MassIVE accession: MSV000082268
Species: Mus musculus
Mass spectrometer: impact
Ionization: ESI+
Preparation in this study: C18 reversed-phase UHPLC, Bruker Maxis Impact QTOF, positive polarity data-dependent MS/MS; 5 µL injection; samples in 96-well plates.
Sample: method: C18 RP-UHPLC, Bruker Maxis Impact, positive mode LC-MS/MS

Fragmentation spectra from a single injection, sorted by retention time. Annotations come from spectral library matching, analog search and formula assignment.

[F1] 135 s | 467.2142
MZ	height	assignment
102.0541	0.38	C4H8NO2+
120.0804	0.28
155.0817	0.22	C7H11N2O2+
166.0854	0.87	C9H12NO2+
173.0923	1.00	C7H13N2O3+
201.0863	0.62	C8H13N2O4+
221.1287	0.19	C12H17N2O2+
249.1235	0.26	C13H17N2O3+
267.1339	0.70	C13H19N2O4+
360.1574	0.18
Likely formula C21H30N4O8 ([M+H]+, ion C21H31N4O8+). Class: Polypeptides.
Chance of each structure for C21H30N4O8 [M+H]+: CC(N)C(=O)NC(CCC(=O)O)C(=O)NC(C(=O)NC(Cc1ccccc1)C(=O)O)C(C)O 22%; not listed 78%

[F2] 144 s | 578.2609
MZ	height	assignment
145.0601	0.43	C5H9N2O3+
200.1400	0.18
202.0818	0.37	C7H12N3O4+
229.0928	0.26	C8H13N4O4+
271.1036	0.42	C10H15N4O5+
288.1305	0.26	C10H18N5O5+
316.1251	1.00	C11H18N5O6+
384.1890	0.32
401.2142	0.32	C16H29N6O6+ (loss of C6H11NO3S)
429.2094	0.30
Likely formula C22H39N7O9S ([M+H]+, ion C22H40N7O9S+). Class: Polypeptides.

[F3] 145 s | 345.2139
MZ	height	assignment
72.0806	0.19	C4H10N+
86.0964	0.35	C5H12N+
127.0873	0.44	C6H11N2O+
141.1023	1.00	C7H13N2O+
155.1182	0.25	C8H15N2O+ (loss of C7H14N2O4)
156.0753	0.20
169.0963	0.37	C8H13N2O2+ (loss of C7H16N2O3)
183.1130	0.27	C9H15N2O2+ (loss of C6H14N2O3)
186.1236	0.81	C8H16N3O2+ (loss of C7H13NO3)
200.1403	0.33
Likely formula C15H28N4O5 ([M+H]+, ion C15H29N4O5+).
Chance of each structure for C15H28N4O5 [M+H]+: Asn-Val-Leu, CC(C)CC(NC(=O)C(NC(=O)C(N)CC(N)=O)C(C)C)C(=O)O 19%; Asn-Val-Ile, CCC(C)C(NC(=O)C(NC(=O)C(N)CC(N)=O)C(C)C)C(=O)O 5%; not listed 76%

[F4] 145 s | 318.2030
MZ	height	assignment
72.0809	0.15	C4H10N+
86.0968	0.18	C5H12N+
87.0561	0.04
102.0919	0.08	C5H12NO+
110.0703	0.14	C5H8N3+
114.0913	0.19	C6H12NO+
120.0784	0.04
159.1125	1.00	C7H15N2O2+ (loss of C7H13NO3)
160.1166	0.08
187.1080	0.04	C8H15N2O3+ (loss of C6H13NO2)
Likely formula C14H27N3O5 ([M+H]+, ion C14H28N3O5+). Class: Carboxylic acids and derivatives.
Chance of each structure for C14H27N3O5 [M+H]+: Ser-Val-Leu, CC(C)CC(NC(=O)C(NC(=O)C(N)CO)C(C)C)C(=O)O 14%; Ser-Val-Ile, CCC(C)C(NC(=O)C(NC(=O)C(N)CO)C(C)C)C(=O)O 7%; not listed 79%

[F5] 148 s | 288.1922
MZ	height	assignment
72.0805	0.27	C4H10N+
84.0811	0.12	C5H10N+
86.0961	0.16	C5H12N+
110.0719	0.07	C5H8N3+ (loss of C8H18O4)
120.0807	0.24
127.0862	0.07	C6H11N2O+ (loss of C7H15NO3)
129.1021	1.00
130.0884	0.08
147.1128	0.07	C6H15N2O2+ (loss of C7H11NO2)
244.1683	0.07
Likely formula C13H25N3O4 ([M+H]+, ion C13H26N3O4+).
Chance of each structure for C13H25N3O4 [M+H]+: Gly-Ile-Val, CCC(C)C(NC(=O)CN)C(=O)NC(C(=O)O)C(C)C 7%; Gly-Val-Ile, CCC(C)C(NC(=O)C(NC(=O)CN)C(C)C)C(=O)O 6%; not listed 87%

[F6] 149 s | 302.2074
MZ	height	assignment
72.0807	0.45	C4H10N+
86.0963	0.22	C5H12N+
110.0693	0.13
120.0802	0.11
129.1012	0.09
130.0850	0.10
132.1005	0.09
143.1175	1.00	C7H15N2O+ (loss of C7H13NO3)
144.1198	0.08
171.1129	0.08	C8H15N2O2+ (loss of C6H13NO2)
Likely formula C14H27N3O4 ([M+H]+, ion C14H28N3O4+).
Chance of each structure for C14H27N3O4 [M+H]+: Ala-Val-Leu, CC(C)CC(NC(=O)C(NC(=O)C(C)N)C(C)C)C(=O)O 19%; Ala-Val-Ile, CCC(C)C(NC(=O)C(NC(=O)C(C)N)C(C)C)C(=O)O 11%; not listed 70%

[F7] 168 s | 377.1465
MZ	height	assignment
110.0700	0.04
120.0804	0.05
159.0904	0.04
172.0865	0.14	C10H10N3+
200.0834	0.05
216.0768	0.11
243.0882	1.00	C12H11N4O2+ (loss of C5H10O4)
244.0905	0.12
359.1350	0.07	C17H19N4O5+ (loss of H2O)
377.1444	0.32	precursor
Level 3: C17H20N4O6 | [M+H]+ | Riboflavin or isomer | Cc1cc2nc3c(=O)[nH]c(=O)nc-3n(CC(O)C(O)C(O)CO)c2cc1C

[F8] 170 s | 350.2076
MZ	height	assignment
72.0810	0.05	C4H10N+
86.0972	0.13	C5H12N+
110.0712	0.06	C5H8N3+
120.0804	1.00
121.0837	0.05
136.0759	0.16	C8H10NO+
159.1133	0.14	C7H15N2O2+ (loss of C11H13NO2)
166.0869	0.22	C9H12NO2+ (loss of C9H16N2O2)
207.1140	0.04
233.1679	0.05
Likely formula C18H27N3O4 ([M+H]+, ion C18H28N3O4+).
Chance of each structure for C18H27N3O4 [M+H]+: Phe-Leu-Ala, CC(C)CC(NC(=O)C(N)Cc1ccccc1)C(=O)NC(C)C(=O)O 14%; Phe-Ala-Ile, CCC(C)C(NC(=O)C(C)NC(=O)C(N)Cc1ccccc1)C(=O)O 7%; Phe-Ile-Ala, CCC(C)C(NC(=O)C(N)Cc1ccccc1)C(=O)NC(C)C(=O)O 6%; not listed 73%

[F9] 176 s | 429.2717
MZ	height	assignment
70.0650	0.20	C4H8N+
86.0962	0.09	C5H12N+
129.1024	0.11
130.0852	0.10	C6H12NO2+
159.0927	0.19
169.1323	0.13	C9H17N2O+
173.1290	0.47	C8H17N2O2+
201.1245	0.37
215.1396	0.28	C10H19N2O3+
229.1537	1.00	C11H21N2O3+
Likely formula C20H36N4O6 ([M+H]+, ion C20H37N4O6+).

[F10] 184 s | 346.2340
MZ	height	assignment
74.0603	0.11	C3H8NO+
86.0960	0.65	C5H12N+
101.0711	0.11	C4H9N2O+
110.0709	0.22	C5H8N3+
120.0803	0.36
132.1015	0.30	C6H14NO2+
142.1231	0.30	C8H16NO+
187.1438	1.00	C9H19N2O2+ (loss of C7H13NO3)
215.1400	0.11
233.1505	0.25
Composition C16H32N3O5+; not identified further. This ion alone may not settle the call.

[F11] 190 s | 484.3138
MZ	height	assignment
86.0958	0.26	C5H12N+
120.0804	0.23
136.0746	0.24	C8H10NO+
141.1023	0.58	C7H13N2O+
157.1331	0.28	C8H17N2O+
169.0971	1.00	C8H13N2O2+
183.1490	0.36	C10H19N2O+
211.1446	0.57	C11H19N2O2+
282.1813	0.94	C14H24N3O3+
371.2291	0.39	C17H31N4O5+ (loss of C6H11NO)
Likely formula C23H41N5O6 ([M+H]+, ion C23H42N5O6+). Class: Polypeptides.

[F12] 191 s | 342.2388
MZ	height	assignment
70.0653	0.14	C4H8N+
86.0971	0.14	C5H12N+
110.0720	0.07
120.0805	0.07
136.0749	0.07
159.0895	0.12
183.1484	0.08	C10H19N2O+ (loss of C7H13NO3)
185.1673	0.05
229.1548	1.00	C11H21N2O3+ (loss of C6H11NO)
230.1575	0.12
[M+H]+ of C17H31N3O4. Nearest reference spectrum diprotin A, OC(=O)C(NC(=O)C1CCCN1C(=O)C(N)C(C)CC)C(C)CC; the fit is partial, so an isomer is as likely. Belongs to Organic acids and derivatives > Carboxylic acids and derivatives.

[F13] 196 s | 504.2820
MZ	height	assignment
86.0962	0.31	C5H12N+
120.0806	1.00
136.0749	0.24	C8H10NO+
143.1178	0.22	C7H15N2O+
159.0902	0.23
165.1015	0.35	C9H13N2O+
197.1296	0.20
201.1238	0.23	C9H17N2O3+
215.1373	0.20
229.1554	0.61	C11H21N2O3+
Likely formula C25H37N5O6 ([M+H]+, ion C25H38N5O6+).

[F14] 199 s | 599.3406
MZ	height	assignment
141.1015	0.30	C7H13N2O+
169.0967	1.00	C8H13N2O2+
201.1236	0.31	C9H17N2O3+
203.1391	0.21	C9H19N2O3+
229.1190	0.14
282.1815	0.36	C14H24N3O3+
326.1714	0.32	C15H24N3O5+
371.2298	0.58
372.2318	0.12
397.2089	0.31
Likely formula C27H46N6O9 ([M+H]+, ion C27H47N6O9+). Class: Polypeptides.

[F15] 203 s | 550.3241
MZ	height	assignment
86.0959	0.29	C5H12N+
120.0799	0.23
145.0969	1.00	C6H13N2O2+
166.0861	0.47	C9H12NO2+
173.0923	0.83	C7H13N2O3+
185.1648	0.97	C10H21N2O+
213.1600	0.82	C11H21N2O2+
237.1244	0.31
296.1967	0.36	C15H26N3O3+
314.2078	0.31	C15H28N3O4+
Likely formula C27H43N5O7 ([M+H]+, ion C27H44N5O7+). Class: Carboxylic acids and derivatives.
Chance of each structure for C27H43N5O7 [M+H]+: CC(C)CC(NC(=O)C(N)C(C)C)C(=O)NC(C(=O)NC(C)C(=O)NC(Cc1ccccc1)C(=O)O)C(C)O (in silico) 14%; not listed 86%

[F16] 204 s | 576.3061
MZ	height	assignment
86.0966	0.24	C5H12N+
120.0796	0.24
136.0766	0.20
171.1493	0.61	C9H19N2O+
199.1441	0.36	C10H19N2O2+
201.1237	0.98	C9H17N2O3+
229.1180	0.29	C10H17N2O4+
229.1543	0.36	C11H21N2O3+
286.1407	0.19
314.1720	1.00
Likely formula C25H45N5O8S ([M+H]+, ion C25H46N5O8S+). Class: Carboxylic acids and derivatives.
Chance of each structure for C25H45N5O8S [M+H]+: CSCCC(NC(=O)C(CC(C)C)NC(=O)C(CC(=O)O)NC(=O)C(NC(=O)C(N)C(C)C)C(C)C)C(=O)O (in silico) 9%; CCC(C)C(NC(=O)C(CC(=O)O)NC(=O)C(NC(=O)C(N)C(C)C)C(C)C)C(=O)NC(CCSC)C(=O)O (in silico) 5%; not listed 86%

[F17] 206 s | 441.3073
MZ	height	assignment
70.0651	0.25	C4H8N+
86.0957	0.28	C5H12N+
110.0709	0.23	C5H8N3+
120.0807	0.68
159.0914	0.21	C10H11N2+
173.1285	0.18	C8H17N2O2+
183.1460	0.16
185.1655	0.21	C10H21N2O+
215.1397	0.11	C10H19N2O3+
229.1546	1.00	C11H21N2O3+
Likely formula C22H40N4O5 ([M+H]+, ion C22H41N4O5+).

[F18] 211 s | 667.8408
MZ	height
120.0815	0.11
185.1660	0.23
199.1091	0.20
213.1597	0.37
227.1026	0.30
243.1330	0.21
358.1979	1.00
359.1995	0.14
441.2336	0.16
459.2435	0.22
Unassigned.

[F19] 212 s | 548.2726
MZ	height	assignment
86.0964	0.15	C5H12N+
120.0811	0.24
144.0795	0.11
159.0913	1.00	C10H11N2+
187.1071	0.11	C8H15N2O3+
187.1447	0.14	C9H19N2O2+
203.1013	0.19
215.1388	0.19	C10H19N2O3+
288.1339	0.11	C15H18N3O3+
301.1562	0.31	C20H19N3+•
Likely formula C26H37N5O8 ([M+H]+, ion C26H38N5O8+). Class: Polypeptides.

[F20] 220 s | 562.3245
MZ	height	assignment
120.0799	0.77
173.1283	0.69	C8H17N2O2+
185.0921	0.95	C8H13N2O3+
201.1220	0.70
217.1335	0.79	C13H17N2O+
245.1283	0.94	C14H17N2O2+
314.1500	0.77	C17H20N3O3+
332.1611	1.00
415.2570	0.86
562.3239	0.89	precursor
Likely formula C28H43N5O7 ([M+H]+, ion C28H44N5O7+).
Chance of each structure for C28H43N5O7 [M+H]+: CCC(C)C(NC(=O)C(CO)NC(=O)C1CCCN1C(=O)C(N)Cc1ccccc1)C(=O)NC(C(=O)O)C(C)C (in silico) 7%; CC(C)CC(NC(=O)C(CO)NC(=O)C1CCCN1C(=O)C(N)Cc1ccccc1)C(=O)NC(C(=O)O)C(C)C (in silico) 5%; not listed 88%

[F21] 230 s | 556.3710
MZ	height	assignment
86.0963	0.14	C5H12N+
120.0814	0.09
159.0902	0.06
183.1480	0.06	C10H19N2O+
187.1442	0.56	C9H19N2O2+
188.1483	0.10
215.1389	0.33	C10H19N2O3+
216.1432	0.10
229.1547	1.00	C11H21N2O3+
230.1584	0.12
Likely formula C27H49N5O7 ([M+H]+, ion C27H50N5O7+).

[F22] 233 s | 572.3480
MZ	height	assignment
86.0952	0.06
169.1341	0.05	C9H17N2O+
172.1147	0.07	C9H18NS+
183.1497	0.05	C10H19N2O+
215.1392	1.00	C10H19N2O3+
216.1426	0.14
217.1375	0.62	C10H21N2OS+
218.1406	0.06
245.1328	0.24	C19H17+
328.2250	0.07	C21H30NO2+
Likely formula C27H49N5O6S ([M+H]+, ion C27H50N5O6S+).

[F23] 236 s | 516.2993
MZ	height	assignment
126.0215	1.00	C2H8NO3S+
161.1323	0.24	C12H17+
208.0636	0.23	C7H14NO4S+
319.2429	0.29	C24H31+ (loss of C2H15NO7S)
337.2532	0.86	C24H33O+ (loss of C2H13NO6S)
338.2568	0.25
355.2632	0.33	C24H35O2+ (loss of C2H11NO5S)
462.2679	0.90	C26H40NO4S+ (loss of 3 H2O)
463.2718	0.27
480.2788	0.31	C26H42NO5S+ (loss of 2 H2O)
Likely formula C26H45NO7S ([M+H]+, ion C26H46NO7S+). Class: Steroids and steroid derivatives.
Chance of each structure for C26H45NO7S [M+H]+: taurohyocholic acid, CC(CCC(=O)NCCS(=O)(=O)O)C1CCC2C3C(O)C(O)C4CC(O)CCC4(C)C3CCC12C 30%; CC(CCC(=O)NCCS(=O)(=O)O)C1CCC2C3(O)CCC4CC(O)CCC4(C)C3CC(O)C12C 5%; CC(CCC(=O)NCCS(=O)(=O)O)C1CCC2C3CC(O)C4CC(O)CCC4(C)C3CC(O)C12C 3%; not listed 62%

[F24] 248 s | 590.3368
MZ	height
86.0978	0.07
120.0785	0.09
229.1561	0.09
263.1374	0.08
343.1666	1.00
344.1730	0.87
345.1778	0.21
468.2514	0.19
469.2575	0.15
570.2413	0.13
Unknown.

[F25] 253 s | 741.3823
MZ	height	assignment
120.0805	1.00
207.1132	0.28	C11H15N2O2+
235.1088	0.29
277.1183	0.65
316.1681	0.62	C22H22NO+
364.1518	0.57
435.2265	0.34	C26H31N2O4+
463.2195	0.93
477.2345	0.33	C23H33N4O7+
576.3041	0.28
Likely formula C37H52N6O10 ([M+H]+, ion C37H53N6O10+). Class: Carboxylic acids and derivatives.
Chance of each structure for C37H52N6O10 [M+H]+: CCC(C)C(NC(=O)C(CCC(=O)O)NC(=O)C(Cc1ccccc1)NC(=O)C(CO)NC(=O)C(N)C(C)C)C(=O)NC(Cc1ccccc1)C(=O)O (in silico) 9%; CC(C)CC(NC(=O)C(CCC(=O)O)NC(=O)C(Cc1ccccc1)NC(=O)C(CO)NC(=O)C(N)C(C)C)C(=O)NC(Cc1ccccc1)C(=O)O (in silico) 3%; not listed 88%

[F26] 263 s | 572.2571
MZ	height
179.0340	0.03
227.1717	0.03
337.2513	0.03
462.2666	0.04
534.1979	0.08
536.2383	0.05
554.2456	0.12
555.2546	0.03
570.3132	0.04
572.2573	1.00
Unassigned.

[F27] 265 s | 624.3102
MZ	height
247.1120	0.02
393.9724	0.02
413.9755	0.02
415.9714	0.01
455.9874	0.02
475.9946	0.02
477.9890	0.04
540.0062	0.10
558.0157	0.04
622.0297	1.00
No annotation.

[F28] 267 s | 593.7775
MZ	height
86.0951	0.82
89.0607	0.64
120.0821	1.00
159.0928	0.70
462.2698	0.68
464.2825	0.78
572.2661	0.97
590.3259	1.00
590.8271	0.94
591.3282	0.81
Unknown.

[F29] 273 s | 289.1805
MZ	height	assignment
135.0802	0.15	C9H11O+ (loss of C9H14O2)
151.0752	1.00	C9H11O2+ (loss of C9H14O)
163.1116	0.14	C11H15O+ (loss of C7H10O2)
173.0956	0.14	C12H13O+ (loss of C6H12O2)
176.0833	0.34	C11H12O2+•
177.0913	0.45	C11H13O2+ (loss of C7H12O)
189.0924	0.21
191.1061	0.96	C12H15O2+ (loss of C6H10O)
203.1069	0.18	C13H15O2+ (loss of C5H10O)
205.1206	0.15
Composition C18H25O3+; not identified further.

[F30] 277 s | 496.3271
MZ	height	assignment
108.0482	0.18
227.1441	0.17
319.2429	0.45	C24H31+ (loss of C3H15NO7)
320.2479	0.16
337.2533	1.00	C24H33O+ (loss of C3H13NO6)
338.2586	0.27
380.2933	0.62
381.3030	0.21
442.2948	0.49	C27H40NO4+ (loss of 3 H2O)
444.2918	0.36
[M+H]+ of C27H45NO7. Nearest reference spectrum Ser-CA, C(=O)(O)C(CO)NC(=O)CCC(C)C1CCC2C3C(O)CC4CC(O)CCC4(C)C3CC(O)C12C; the fit is partial, so an isomer is as likely.

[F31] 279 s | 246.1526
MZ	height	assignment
58.9959	0.15	C2H3S+ (loss of C10H21NO2)
81.0698	0.14	C6H9+ (loss of C6H15NO2S)
83.0850	0.13	C6H11+ (loss of C6H13NO2S)
86.9894	0.19	C3H3OS+ (loss of C9H21NO)
87.0275	0.12
105.0002	0.15	C3H5O2S+ (loss of C9H19N)
142.1587	1.00	C9H20N+ (loss of C3H4O2S)
200.1460	0.45	C11H22NS+ (loss of CH2O2)
229.1265	0.26
246.1515	0.20	precursor
Composition C12H24NO2S+; not identified further.

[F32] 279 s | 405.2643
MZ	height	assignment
197.1324	0.18	C15H17+
209.1330	0.20	C16H17+ (loss of C8H20O5)
211.1463	0.17
243.1371	0.29	C16H19O2+ (loss of C8H18O3)
305.2255	0.72	C23H29+ (loss of CH8O5)
323.2377	0.51	C23H31O+ (loss of CH6O4)
333.2217	0.29	C24H29O+ (loss of H8O4)
351.2322	1.00	C24H31O2+ (loss of 3 H2O)
352.2351	0.35
369.2442	0.65
Putatively 3a-7,12-diketo-cholanic-acid (C24H36O5, [M+H]+): CC(CCC(=O)O)C1CCC2C3C(=O)CC4CC(O)CCC4(C)C3CC(=O)C12C Stereochemistry is not determined. Belongs to Lipids and lipid-like molecules / Steroids and steroid derivatives.

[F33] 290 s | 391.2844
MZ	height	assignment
133.1005	0.26	C10H13+
145.1014	0.21	C11H13+
147.1167	0.28	C11H15+
159.1153	0.56
161.1321	0.31	C12H17+
173.1320	0.28	C13H17+
213.1629	0.24	C16H21+ (loss of C8H18O4)
337.2533	0.33	C24H33O+ (loss of 3 H2O)
355.2640	1.00	C24H35O2+ (loss of 2 H2O)
356.2661	0.35
Likely formula C24H38O4 ([M+H]+, ion C24H39O4+). Class: Steroids and steroid derivatives.
Chance of each structure for C24H38O4 [M+H]+: 3beta,6beta-Dihydroxychol-4-en-24-oic Acid, CC(CCC(=O)O)C1CCC2C3CC(O)C4=CC(O)CCC4(C)C3CCC12C 6%; 3beta,7beta-Dihydroxychol-5-en-24-oic Acid, CC(CCC(=O)O)C1CCC2C3C(O)C=C4CC(O)CCC4(C)C3CCC12C 6%; not listed 88%

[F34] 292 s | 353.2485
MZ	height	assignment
143.0849	1.00	C11H11+
145.1014	0.98	C11H13+
157.1008	0.57	C12H13+ (loss of C12H20O2)
209.1322	0.61	C16H17+ (loss of C8H16O2)
225.1626	0.57	C17H21+ (loss of C7H12O2)
227.1421	0.57	C16H19O+ (loss of C8H14O)
235.1491	0.75
245.1538	0.87	C16H21O2+ (loss of C8H12)
253.1586	0.57	C18H21O+ (loss of C6H12O)
297.1841	0.62	C20H25O2+ (loss of C4H8)
Composition C24H33O2+; not identified further. Class: Steroids and steroid derivatives. Possibly formed in the source.

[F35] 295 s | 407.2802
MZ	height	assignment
145.1010	0.26	C11H13+
147.1179	0.25
197.1328	0.29	C15H17+
199.1483	0.25	C15H19+
213.1638	0.63	C16H21+ (loss of C8H18O5)
243.1386	0.48
307.2434	0.55
335.2385	0.30
353.2477	1.00	C24H33O2+ (loss of 3 H2O)
354.2493	0.24
[M+H]+ of 3-alpha-7-beta-12-keto (C24H38O5); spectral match. CC(CCC(=O)O)C1CCC2C3C(O)CC4CC(O)CCC4(C)C3CC(=O)C12C Isomers are not excluded. Compound class: Lipids and lipid-like molecules / Steroids and steroid derivatives.

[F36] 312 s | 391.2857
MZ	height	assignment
119.0848	0.10	C9H11+
133.1005	0.13	C10H13+
145.1016	0.15	C11H13+
147.1171	0.19	C11H15+
159.1170	0.16	C12H15+
161.1317	0.12	C12H17+
199.1487	0.09	C15H19+ (loss of C9H20O4)
213.1635	0.29	C16H21+ (loss of C8H18O4)
355.2646	1.00
356.2678	0.24
[M+H-H2O]+, C24H40O5, CC(CCC(=O)O)C1CCC2C3C(O)CC4CC(O)CCC4(C)C3CC(O)C12C, cholic acid [level 2] The isomer Cygnocholic acid (CC(CCC(=O)O)C1CC(O)C2C3C(O)CC4CC(O)CCC4(C)C3CCC12C) fits about as well. (Lipids and lipid-like molecules / Steroids and steroid derivatives)

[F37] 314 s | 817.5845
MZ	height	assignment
245.1551	0.02
319.2411	0.01
337.2526	0.04
355.2643	1.00	C24H35O2+
356.2675	0.24
357.2701	0.04
373.2749	0.46
374.2781	0.13
375.2809	0.02
391.2854	0.01
Composition C48H81O10+; not identified further. Class: Steroids and steroid derivatives.
Chance of each structure for C24H40O5 [2M+H]+: cholic acid, CC(CCC(=O)O)C1CCC2C3C(O)CC4CC(O)CCC4(C)C3CC(O)C12C 30%; not listed 70%

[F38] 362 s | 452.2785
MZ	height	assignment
69.0701	0.03
95.0852	0.04
97.1020	0.03
121.1002	0.03
155.0100	0.05	C3H8O5P+
237.2212	0.06	C16H29O+
280.2640	0.18	C18H34NO+ (loss of C3H9O6P)
281.2679	0.04
311.2590	1.00	C19H35O3+ (loss of C2H8NO4P)
312.2622	0.19
Level 3: LPE 16:1 | C21H42NO7P | [M+H]+.
